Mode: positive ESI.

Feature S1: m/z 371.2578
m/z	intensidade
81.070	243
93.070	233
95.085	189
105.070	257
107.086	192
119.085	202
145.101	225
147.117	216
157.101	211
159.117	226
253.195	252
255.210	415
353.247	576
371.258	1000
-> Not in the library, but it fragments like Bufalin (CC12CCC(O)CC1CCC1C2CCC2(C)C(c3ccc(=O)oc3)CCC12O) offset by -15.9949 = -O. So [M+H]+ of C24H34O3. Reads as one oxygen fewer (a deoxy form). Treat the relationship as a lead only. Elutes at 326 s.
Assigned peaks: m/z 81.070 C6H9+ | m/z 93.070 C7H9+ | m/z 95.085 C7H11+ | m/z 105.070 C8H9+ | m/z 107.086 C8H11+ | m/z 119.085 C9H11+ | m/z 145.101 C11H13+ | m/z 147.117 C11H15+ | m/z 157.101 C12H13+ | m/z 159.117 C12H15+ | m/z 255.210 C19H27+ | m/z 353.247 C24H33O2+ (loss of H2O) | m/z 371.258 precursor

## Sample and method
Source: Mus musculus
Mass spectrometer: Q Exactive
Material: feces
Genotype: Baat knockout
Extract: 70% methanol
Study: BAAT knockout mouse metabolome
Keywords: Mouse, bile acid, BAAT
